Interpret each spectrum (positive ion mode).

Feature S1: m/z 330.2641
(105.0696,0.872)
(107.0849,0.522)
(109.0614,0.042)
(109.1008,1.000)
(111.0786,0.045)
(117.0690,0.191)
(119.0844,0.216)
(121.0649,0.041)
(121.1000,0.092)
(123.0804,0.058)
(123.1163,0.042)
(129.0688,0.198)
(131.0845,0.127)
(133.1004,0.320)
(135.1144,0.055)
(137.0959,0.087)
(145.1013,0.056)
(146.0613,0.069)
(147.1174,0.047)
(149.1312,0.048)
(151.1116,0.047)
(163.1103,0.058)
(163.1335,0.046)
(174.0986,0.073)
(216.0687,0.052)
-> C18H36NO4+; most likely C18H32O4 as [M+NH4]+. No structure assigned. RT = 607 s.
Annotated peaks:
- 163.1103 = C11H15O+
- 151.1116 = C10H15O+
- 149.1312 = C11H17+
- 145.1013 = C11H13+
- 137.0959 = C9H13O+
- 131.0845 = C10H11+
- 129.0688 = C10H9+
- 123.1163 = C9H15+
- 123.0804 = C8H11O+
- 121.0649 = C8H9O+
- 119.0844 = C9H11+
- 117.0690 = C9H9+
- 109.1008 = C8H13+
- 107.0849 = C8H11+
- 105.0696 = C8H9+

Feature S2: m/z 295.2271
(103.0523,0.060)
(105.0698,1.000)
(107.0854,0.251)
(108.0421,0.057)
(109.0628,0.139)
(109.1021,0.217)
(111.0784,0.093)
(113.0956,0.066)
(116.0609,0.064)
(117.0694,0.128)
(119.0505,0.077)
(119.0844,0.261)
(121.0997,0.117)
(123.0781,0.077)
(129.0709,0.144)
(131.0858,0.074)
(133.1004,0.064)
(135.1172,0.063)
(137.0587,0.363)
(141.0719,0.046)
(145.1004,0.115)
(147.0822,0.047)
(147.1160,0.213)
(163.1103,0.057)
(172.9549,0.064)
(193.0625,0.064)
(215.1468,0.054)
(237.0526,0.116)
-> C18H31O3+; most likely C18H30O3 as [M+H]+. No structure assigned. RT = 607 s.
Annotated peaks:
- 163.1103 = C11H15O+
- 147.1160 = C11H15+
- 145.1004 = C11H13+
- 137.0587 = C8H9O2+
- 135.1172 = C10H15+
- 131.0858 = C10H11+
- 119.0844 = C9H11+
- 117.0694 = C9H9+
- 113.0956 = C7H13O+
- 107.0854 = C8H11+
- 105.0698 = C8H9+

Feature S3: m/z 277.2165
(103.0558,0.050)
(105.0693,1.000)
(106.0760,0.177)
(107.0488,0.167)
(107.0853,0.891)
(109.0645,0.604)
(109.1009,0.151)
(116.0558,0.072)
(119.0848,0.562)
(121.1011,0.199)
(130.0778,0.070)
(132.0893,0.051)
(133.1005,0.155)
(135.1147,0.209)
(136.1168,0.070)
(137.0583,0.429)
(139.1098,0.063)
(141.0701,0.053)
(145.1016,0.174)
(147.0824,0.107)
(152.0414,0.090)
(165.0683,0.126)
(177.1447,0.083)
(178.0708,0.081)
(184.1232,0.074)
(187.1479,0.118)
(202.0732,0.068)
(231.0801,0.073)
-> Ion formula C18H29O2+; adduct and structure open. Class: Prenol lipids. RT = 608 s.
Annotated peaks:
- 187.1479 = C14H19+ loss of C4H10O2
- 145.1016 = C11H13+
- 141.0701 = C11H9+
- 137.0583 = C8H9O2+
- 119.0848 = C9H11+
- 109.1009 = C8H13+
- 109.0645 = C7H9O+
- 107.0853 = C8H11+
- 107.0488 = C7H7O+
- 105.0693 = C8H9+

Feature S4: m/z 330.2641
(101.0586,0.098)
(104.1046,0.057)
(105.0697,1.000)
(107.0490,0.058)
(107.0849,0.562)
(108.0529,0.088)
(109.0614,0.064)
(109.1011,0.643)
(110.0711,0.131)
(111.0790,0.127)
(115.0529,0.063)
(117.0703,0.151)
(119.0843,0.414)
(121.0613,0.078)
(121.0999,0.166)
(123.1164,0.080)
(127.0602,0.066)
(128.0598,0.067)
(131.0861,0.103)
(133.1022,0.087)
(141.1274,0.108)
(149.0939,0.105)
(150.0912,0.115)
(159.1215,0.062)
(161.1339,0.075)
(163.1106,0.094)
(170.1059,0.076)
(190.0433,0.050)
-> C18H36NO4+; most likely C18H32O4 as [M+NH4]+. No structure assigned. RT = 609 s.
Annotated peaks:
- 163.1106 = C11H15O+
- 150.0912 = C9H12NO+
- 141.1274 = C9H17O+
- 131.0861 = C10H11+
- 123.1164 = C9H15+
- 119.0843 = C9H11+
- 117.0703 = C9H9+
- 115.0529 = C9H7+
- 109.1011 = C8H13+
- 107.0849 = C8H11+
- 107.0490 = C7H7O+
- 105.0697 = C8H9+
- 101.0586 = C5H9O2+

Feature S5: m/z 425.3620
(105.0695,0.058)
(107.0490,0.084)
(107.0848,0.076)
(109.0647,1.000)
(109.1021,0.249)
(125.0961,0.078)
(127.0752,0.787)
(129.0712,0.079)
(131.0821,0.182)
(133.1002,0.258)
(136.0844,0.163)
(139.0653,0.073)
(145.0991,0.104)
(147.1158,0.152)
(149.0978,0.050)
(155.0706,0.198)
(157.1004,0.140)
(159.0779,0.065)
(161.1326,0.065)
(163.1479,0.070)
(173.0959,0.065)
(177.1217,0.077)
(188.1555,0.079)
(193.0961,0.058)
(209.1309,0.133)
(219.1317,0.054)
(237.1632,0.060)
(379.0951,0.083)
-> Ion formula C26H49O4+; adduct and structure open. RT = 613 s.
Structure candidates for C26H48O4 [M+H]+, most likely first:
- DINCH, CC(C)CCCCCCOC(=O)C1CCCCC1C(=O)OCCCCCCC(C)C, p=25%
- dinonyl cyclohexane-1,2-dicarboxylate, CCCCCCCCCOC(=O)C1CCCCC1C(=O)OCCCCCCCCC, p=13%
- none of these, p=62%
Annotated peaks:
- 173.0959 = C12H13O+
- 163.1479 = C12H19+
- 161.1326 = C12H17+
- 157.1004 = C12H13+
- 155.0706 = C8H11O3+
- 147.1158 = C11H15+
- 127.0752 = C7H11O2+
- 125.0961 = C8H13O+
- 109.0647 = C7H9O+
- 107.0848 = C8H11+
- 107.0490 = C7H7O+
- 105.0695 = C8H9+

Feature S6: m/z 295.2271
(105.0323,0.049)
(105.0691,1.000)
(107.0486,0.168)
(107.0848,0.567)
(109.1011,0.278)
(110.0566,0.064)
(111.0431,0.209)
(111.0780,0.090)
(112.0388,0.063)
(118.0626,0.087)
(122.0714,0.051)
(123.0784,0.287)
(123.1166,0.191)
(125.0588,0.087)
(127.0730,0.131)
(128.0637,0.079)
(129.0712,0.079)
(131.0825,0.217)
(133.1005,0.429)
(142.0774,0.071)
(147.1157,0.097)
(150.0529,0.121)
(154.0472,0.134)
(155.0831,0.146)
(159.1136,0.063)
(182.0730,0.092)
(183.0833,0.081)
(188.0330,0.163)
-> Ion formula C18H31O3+; adduct and structure open. RT = 614 s.
Annotated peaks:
- 147.1157 = C11H15+
- 125.0588 = C7H9O2+
- 123.1166 = C9H15+
- 111.0431 = C6H7O2+
- 109.1011 = C8H13+
- 107.0848 = C8H11+
- 107.0486 = C7H7O+
- 105.0691 = C8H9+
- 105.0323 = C7H5O+

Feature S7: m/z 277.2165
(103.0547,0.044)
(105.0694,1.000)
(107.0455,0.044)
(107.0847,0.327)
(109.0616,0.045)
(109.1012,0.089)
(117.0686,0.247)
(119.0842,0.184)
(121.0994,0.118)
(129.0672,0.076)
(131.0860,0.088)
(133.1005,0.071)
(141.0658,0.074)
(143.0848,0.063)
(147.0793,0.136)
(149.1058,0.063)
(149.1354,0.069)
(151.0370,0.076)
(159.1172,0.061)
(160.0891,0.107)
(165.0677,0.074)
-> Ion formula C18H29O2+; adduct and structure open. Class: Prenol lipids. RT = 616 s.
Annotated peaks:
- 159.1172 = C12H15+
- 147.0793 = C10H11O+
- 143.0848 = C11H11+
- 131.0860 = C10H11+
- 119.0842 = C9H11+
- 117.0686 = C9H9+
- 109.1012 = C8H13+
- 107.0847 = C8H11+
- 105.0694 = C8H9+
- 103.0547 = C8H7+

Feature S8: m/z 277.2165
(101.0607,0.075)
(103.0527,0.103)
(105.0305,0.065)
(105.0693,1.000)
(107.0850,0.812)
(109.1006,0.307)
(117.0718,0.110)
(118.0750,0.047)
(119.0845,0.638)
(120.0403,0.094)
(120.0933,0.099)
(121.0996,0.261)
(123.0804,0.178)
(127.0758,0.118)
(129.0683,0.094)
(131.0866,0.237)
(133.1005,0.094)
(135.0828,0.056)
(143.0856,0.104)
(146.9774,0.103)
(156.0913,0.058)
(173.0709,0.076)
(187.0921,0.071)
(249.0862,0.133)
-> Ion formula C18H29O2+; adduct and structure open. Class: Prenol lipids. RT = 616 s.
Annotated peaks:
- 143.0856 = C11H11+
- 127.0758 = C7H11O2+
- 123.0804 = C8H11O+
- 119.0845 = C9H11+
- 109.1006 = C8H13+
- 107.0850 = C8H11+
- 105.0693 = C8H9+

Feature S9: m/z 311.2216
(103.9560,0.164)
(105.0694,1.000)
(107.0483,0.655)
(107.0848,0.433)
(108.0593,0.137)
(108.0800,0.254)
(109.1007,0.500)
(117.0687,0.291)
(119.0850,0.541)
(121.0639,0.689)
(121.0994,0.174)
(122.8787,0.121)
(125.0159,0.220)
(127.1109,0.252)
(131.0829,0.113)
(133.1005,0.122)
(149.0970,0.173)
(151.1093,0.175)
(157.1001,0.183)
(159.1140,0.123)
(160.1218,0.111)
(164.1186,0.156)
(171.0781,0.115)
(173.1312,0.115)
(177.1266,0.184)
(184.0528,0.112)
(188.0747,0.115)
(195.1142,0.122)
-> Ion formula C18H31O4+; adduct and structure open. RT = 618 s.
Annotated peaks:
- 177.1266 = C12H17O+
- 164.1186 = C11H16O+•
- 157.1001 = C12H13+
- 127.1109 = C8H15O+
- 121.0639 = C8H9O+
- 119.0850 = C9H11+
- 117.0687 = C9H9+
- 109.1007 = C8H13+
- 107.0848 = C8H11+
- 107.0483 = C7H7O+
- 105.0694 = C8H9+

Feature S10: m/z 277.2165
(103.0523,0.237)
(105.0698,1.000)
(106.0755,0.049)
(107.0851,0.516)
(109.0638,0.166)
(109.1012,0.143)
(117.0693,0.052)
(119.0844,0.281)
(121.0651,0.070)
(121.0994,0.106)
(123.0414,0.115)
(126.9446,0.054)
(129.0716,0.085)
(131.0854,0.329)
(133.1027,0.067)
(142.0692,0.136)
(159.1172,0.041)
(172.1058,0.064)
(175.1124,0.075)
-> Ion formula C18H29O2+; adduct and structure open. Class: Prenol lipids. RT = 619 s.
Annotated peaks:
- 159.1172 = C12H15+
- 131.0854 = C10H11+
- 121.0651 = C8H9O+
- 119.0844 = C9H11+
- 117.0693 = C9H9+
- 109.1012 = C8H13+
- 109.0638 = C7H9O+
- 107.0851 = C8H11+
- 105.0698 = C8H9+

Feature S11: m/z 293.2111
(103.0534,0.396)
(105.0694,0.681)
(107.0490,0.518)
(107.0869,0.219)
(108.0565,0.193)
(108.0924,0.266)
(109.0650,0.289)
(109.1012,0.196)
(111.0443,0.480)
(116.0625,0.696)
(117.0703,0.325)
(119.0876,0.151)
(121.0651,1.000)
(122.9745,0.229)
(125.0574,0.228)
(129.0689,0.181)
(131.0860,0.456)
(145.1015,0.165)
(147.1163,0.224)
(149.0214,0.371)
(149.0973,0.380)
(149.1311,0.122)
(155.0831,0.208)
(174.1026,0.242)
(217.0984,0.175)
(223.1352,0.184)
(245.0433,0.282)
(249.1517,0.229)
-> Ion formula C18H29O3+; adduct and structure open. RT = 620 s.
Annotated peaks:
- 174.1026 = C12H14O+•
- 149.1311 = C11H17+
- 147.1163 = C11H15+
- 145.1015 = C11H13+
- 131.0860 = C10H11+
- 129.0689 = C10H9+
- 121.0651 = C8H9O+
- 117.0703 = C9H9+
- 116.0625 = C9H8+•
- 111.0443 = C6H7O2+
- 109.1012 = C8H13+
- 109.0650 = C7H9O+
- 108.0565 = C7H8O+•
- 107.0490 = C7H7O+
- 105.0694 = C8H9+
- 103.0534 = C8H7+

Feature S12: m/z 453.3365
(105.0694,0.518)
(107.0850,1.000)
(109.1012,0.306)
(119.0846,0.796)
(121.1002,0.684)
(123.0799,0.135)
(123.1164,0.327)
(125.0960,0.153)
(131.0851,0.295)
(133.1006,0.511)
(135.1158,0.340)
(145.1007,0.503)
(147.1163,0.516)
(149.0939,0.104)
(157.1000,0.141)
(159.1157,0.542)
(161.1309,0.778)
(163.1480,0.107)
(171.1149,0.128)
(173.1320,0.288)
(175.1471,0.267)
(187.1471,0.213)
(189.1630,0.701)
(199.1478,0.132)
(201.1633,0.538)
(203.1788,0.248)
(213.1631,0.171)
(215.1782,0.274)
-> Ion formula C30H45O3+; adduct and structure open. Class: Prenol lipids. RT = 620 s.
Annotated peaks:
- 215.1782 = C16H23+
- 213.1631 = C16H21+
- 203.1788 = C15H23+
- 201.1633 = C15H21+
- 199.1478 = C15H19+
- 189.1630 = C14H21+
- 187.1471 = C14H19+
- 175.1471 = C13H19+
- 173.1320 = C13H17+
- 163.1480 = C12H19+
- 159.1157 = C12H15+
- 157.1000 = C12H13+
- 147.1163 = C11H15+
- 145.1007 = C11H13+
- 135.1158 = C10H15+
- 131.0851 = C10H11+
- 125.0960 = C8H13O+
- 123.1164 = C9H15+
- 123.0799 = C8H11O+
- 119.0846 = C9H11+
- 109.1012 = C8H13+
- 107.0850 = C8H11+
- 105.0694 = C8H9+

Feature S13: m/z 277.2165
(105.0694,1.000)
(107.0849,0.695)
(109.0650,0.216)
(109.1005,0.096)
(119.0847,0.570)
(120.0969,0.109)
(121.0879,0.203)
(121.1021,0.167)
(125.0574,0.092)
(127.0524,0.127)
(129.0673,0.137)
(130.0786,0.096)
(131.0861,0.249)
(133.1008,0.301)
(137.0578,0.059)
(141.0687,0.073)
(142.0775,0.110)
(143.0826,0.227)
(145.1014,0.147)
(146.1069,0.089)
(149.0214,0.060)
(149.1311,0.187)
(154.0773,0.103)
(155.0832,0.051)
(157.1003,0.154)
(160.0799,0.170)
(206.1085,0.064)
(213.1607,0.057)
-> Ion formula C18H29O2+; adduct and structure open. Class: Prenol lipids. RT = 621 s.
Annotated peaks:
- 149.1311 = C11H17+
- 145.1014 = C11H13+
- 142.0775 = C11H10+•
- 141.0687 = C11H9+
- 119.0847 = C9H11+
- 109.1005 = C8H13+
- 109.0650 = C7H9O+
- 107.0849 = C8H11+
- 105.0694 = C8H9+

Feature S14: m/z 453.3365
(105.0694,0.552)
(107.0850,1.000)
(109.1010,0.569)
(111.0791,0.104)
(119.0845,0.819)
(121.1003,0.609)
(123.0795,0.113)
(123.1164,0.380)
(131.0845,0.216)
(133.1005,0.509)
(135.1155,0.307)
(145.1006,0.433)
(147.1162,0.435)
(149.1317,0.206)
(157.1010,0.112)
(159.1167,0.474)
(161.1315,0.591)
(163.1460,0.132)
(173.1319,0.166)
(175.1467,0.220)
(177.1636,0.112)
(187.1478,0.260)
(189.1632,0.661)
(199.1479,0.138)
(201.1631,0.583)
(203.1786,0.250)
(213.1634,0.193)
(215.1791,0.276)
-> Ion formula C30H45O3+; adduct and structure open. RT = 621 s.
Annotated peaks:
- 215.1791 = C16H23+
- 213.1634 = C16H21+
- 203.1786 = C15H23+
- 201.1631 = C15H21+
- 199.1479 = C15H19+
- 189.1632 = C14H21+
- 187.1478 = C14H19+
- 177.1636 = C13H21+
- 175.1467 = C13H19+
- 173.1319 = C13H17+
- 161.1315 = C12H17+
- 159.1167 = C12H15+
- 157.1010 = C12H13+
- 149.1317 = C11H17+
- 147.1162 = C11H15+
- 145.1006 = C11H13+
- 135.1155 = C10H15+
- 131.0845 = C10H11+
- 123.1164 = C9H15+
- 123.0795 = C8H11O+
- 119.0845 = C9H11+
- 111.0791 = C7H11O+
- 109.1010 = C8H13+
- 107.0850 = C8H11+
- 105.0694 = C8H9+

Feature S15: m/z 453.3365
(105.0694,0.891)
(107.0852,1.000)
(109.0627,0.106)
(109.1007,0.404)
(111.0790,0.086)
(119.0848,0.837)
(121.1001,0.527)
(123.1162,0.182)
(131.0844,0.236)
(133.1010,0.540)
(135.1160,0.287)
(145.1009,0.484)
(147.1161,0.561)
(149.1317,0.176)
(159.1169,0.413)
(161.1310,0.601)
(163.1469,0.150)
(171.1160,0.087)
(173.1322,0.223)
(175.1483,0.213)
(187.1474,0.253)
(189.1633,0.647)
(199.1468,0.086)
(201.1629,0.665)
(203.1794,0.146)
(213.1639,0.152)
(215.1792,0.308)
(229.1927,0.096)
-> Ion formula C30H45O3+; adduct and structure open. RT = 622 s.
Annotated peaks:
- 215.1792 = C16H23+
- 213.1639 = C16H21+
- 203.1794 = C15H23+
- 201.1629 = C15H21+
- 199.1468 = C15H19+
- 189.1633 = C14H21+
- 187.1474 = C14H19+
- 175.1483 = C13H19+
- 173.1322 = C13H17+
- 171.1160 = C13H15+
- 163.1469 = C12H19+
- 161.1310 = C12H17+
- 159.1169 = C12H15+
- 149.1317 = C11H17+
- 147.1161 = C11H15+
- 145.1009 = C11H13+
- 135.1160 = C10H15+
- 131.0844 = C10H11+
- 123.1162 = C9H15+
- 119.0848 = C9H11+
- 109.1007 = C8H13+
- 107.0852 = C8H11+
- 105.0694 = C8H9+

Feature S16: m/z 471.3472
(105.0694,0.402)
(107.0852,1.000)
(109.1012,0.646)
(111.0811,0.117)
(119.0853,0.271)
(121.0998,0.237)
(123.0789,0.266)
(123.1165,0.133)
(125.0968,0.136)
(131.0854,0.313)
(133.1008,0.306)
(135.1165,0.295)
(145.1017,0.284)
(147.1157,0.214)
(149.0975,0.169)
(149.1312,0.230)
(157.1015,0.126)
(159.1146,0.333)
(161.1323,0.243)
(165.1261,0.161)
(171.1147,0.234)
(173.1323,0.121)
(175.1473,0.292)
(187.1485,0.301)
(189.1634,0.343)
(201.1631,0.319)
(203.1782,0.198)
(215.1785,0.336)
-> C30H47O4+; most likely C30H46O4 as [M+H]+. No structure assigned. RT = 623 s.
Structure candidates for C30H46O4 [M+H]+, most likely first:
- C=C(C)C1CCC2(C(=O)O)CCC3(C)C(CCC4C5(C)CCC(=O)C(C)(C)C5C(O)CC43C)C12, p=7%
- Gypsogenin, CC1(C)CCC2(C(=O)O)CCC3(C)C(=CCC4C5(C)CCC(O)C(C)(C=O)C5CCC43C)C2C1, p=4%
- none of these, p=89%
Annotated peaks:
- 215.1785 = C16H23+
- 203.1782 = C15H23+
- 201.1631 = C15H21+
- 189.1634 = C14H21+
- 187.1485 = C14H19+
- 175.1473 = C13H19+
- 173.1323 = C13H17+
- 165.1261 = C11H17O+
- 161.1323 = C12H17+
- 157.1015 = C12H13+
- 149.1312 = C11H17+
- 147.1157 = C11H15+
- 135.1165 = C10H15+
- 131.0854 = C10H11+
- 123.1165 = C9H15+
- 119.0853 = C9H11+
- 109.1012 = C8H13+
- 107.0852 = C8H11+
- 105.0694 = C8H9+

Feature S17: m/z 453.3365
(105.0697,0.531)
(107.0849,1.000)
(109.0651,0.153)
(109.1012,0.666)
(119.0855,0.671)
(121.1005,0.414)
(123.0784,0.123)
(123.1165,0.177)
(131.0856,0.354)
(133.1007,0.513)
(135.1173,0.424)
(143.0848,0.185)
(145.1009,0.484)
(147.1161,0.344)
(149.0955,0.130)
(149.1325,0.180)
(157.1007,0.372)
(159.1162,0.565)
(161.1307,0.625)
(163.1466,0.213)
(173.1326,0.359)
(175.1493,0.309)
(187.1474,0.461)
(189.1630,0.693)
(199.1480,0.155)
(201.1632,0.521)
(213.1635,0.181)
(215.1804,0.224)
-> Ion formula C30H45O3+; adduct and structure open. Class: Prenol lipids. RT = 624 s.
Annotated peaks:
- 213.1635 = C16H21+
- 201.1632 = C15H21+
- 199.1480 = C15H19+
- 189.1630 = C14H21+
- 187.1474 = C14H19+
- 173.1326 = C13H17+
- 163.1466 = C12H19+
- 159.1162 = C12H15+
- 157.1007 = C12H13+
- 149.1325 = C11H17+
- 149.0955 = C10H13O+
- 147.1161 = C11H15+
- 145.1009 = C11H13+
- 143.0848 = C11H11+
- 135.1173 = C10H15+
- 131.0856 = C10H11+
- 123.1165 = C9H15+
- 119.0855 = C9H11+
- 109.1012 = C8H13+
- 109.0651 = C7H9O+
- 107.0849 = C8H11+
- 105.0697 = C8H9+

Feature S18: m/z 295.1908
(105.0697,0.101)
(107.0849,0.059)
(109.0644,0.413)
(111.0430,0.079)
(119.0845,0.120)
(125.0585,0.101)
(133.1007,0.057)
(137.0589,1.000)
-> Ion formula C17H27O4+; adduct and structure open. This ion alone may not settle the call. RT = 626 s.
Annotated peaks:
- 137.0589 = C8H9O2+
- 125.0585 = C7H9O2+
- 119.0845 = C9H11+
- 111.0430 = C6H7O2+
- 109.0644 = C7H9O+
- 107.0849 = C8H11+
- 105.0697 = C8H9+

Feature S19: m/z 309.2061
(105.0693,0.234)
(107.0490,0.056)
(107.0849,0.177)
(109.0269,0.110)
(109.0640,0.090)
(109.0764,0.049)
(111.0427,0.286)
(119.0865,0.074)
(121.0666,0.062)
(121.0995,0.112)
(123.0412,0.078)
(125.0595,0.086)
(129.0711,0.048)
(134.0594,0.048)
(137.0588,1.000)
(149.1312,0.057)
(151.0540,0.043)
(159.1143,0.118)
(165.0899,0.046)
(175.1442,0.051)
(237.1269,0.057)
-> Ion formula C18H29O4+; adduct and structure open. This ion alone may not settle the call. RT = 630 s.
Annotated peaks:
- 165.0899 = C10H13O2+
- 151.0540 = C12H7+
- 149.1312 = C11H17+
- 137.0588 = C8H9O2+
- 125.0595 = C7H9O2+
- 109.0640 = C7H9O+
- 107.0849 = C8H11+
- 107.0490 = C7H7O+
- 105.0693 = C8H9+

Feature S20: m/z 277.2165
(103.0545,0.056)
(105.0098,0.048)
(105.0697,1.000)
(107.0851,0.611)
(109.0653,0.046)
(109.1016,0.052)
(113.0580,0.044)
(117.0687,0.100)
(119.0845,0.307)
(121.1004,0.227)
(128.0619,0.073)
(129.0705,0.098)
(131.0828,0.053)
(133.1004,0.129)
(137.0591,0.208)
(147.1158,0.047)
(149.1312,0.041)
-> Ion formula C18H29O2+; adduct and structure open. Class: Prenol lipids. RT = 631 s.
Annotated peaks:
- 149.1312 = C11H17+
- 147.1158 = C11H15+
- 137.0591 = C8H9O2+
- 119.0845 = C9H11+
- 117.0687 = C9H9+
- 109.1016 = C8H13+
- 109.0653 = C7H9O+
- 107.0851 = C8H11+
- 105.0697 = C8H9+
- 103.0545 = C8H7+

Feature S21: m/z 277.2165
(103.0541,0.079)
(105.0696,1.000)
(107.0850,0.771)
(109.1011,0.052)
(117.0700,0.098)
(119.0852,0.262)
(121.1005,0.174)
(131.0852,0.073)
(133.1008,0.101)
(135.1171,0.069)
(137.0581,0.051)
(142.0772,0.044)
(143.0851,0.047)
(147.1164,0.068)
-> Ion formula C18H29O2+; adduct and structure open. Class: Prenol lipids. RT = 631 s.
Annotated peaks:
- 147.1164 = C11H15+
- 143.0851 = C11H11+
- 135.1171 = C10H15+
- 131.0852 = C10H11+
- 119.0852 = C9H11+
- 117.0700 = C9H9+
- 109.1011 = C8H13+
- 107.0850 = C8H11+
- 105.0696 = C8H9+
- 103.0541 = C8H7+

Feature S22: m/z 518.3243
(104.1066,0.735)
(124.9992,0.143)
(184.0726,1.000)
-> lysophosphatidylcholine; LPC 18:3; C26H48NO7P; [M+H]+. RT = 632 s.
Annotated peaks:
- 184.0726 = C5H15NO4P+
- 124.9992 = C2H6O4P+
- 104.1066 = C5H14NO+

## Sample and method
Organism: Oldenlandia diffusa
Instrument: 6545 Q-TOF LC/MS
Study design: Herbal medicine extract of Oldenlandia diffusa (BHSSC) was prepared with 50% ethanol and profiled by LC-Q-TOF in positive ion mode. Five replicate data-dependent acquisition runs are provided with no comparison groups.
Preparation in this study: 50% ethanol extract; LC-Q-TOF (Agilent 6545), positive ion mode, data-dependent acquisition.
Material: herbal medicine (traditional Chinese medicine) extract
Extract: 50% ethanol
Dataset: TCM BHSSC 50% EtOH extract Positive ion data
Tags: TCM, 50% EtOH extract
Accession: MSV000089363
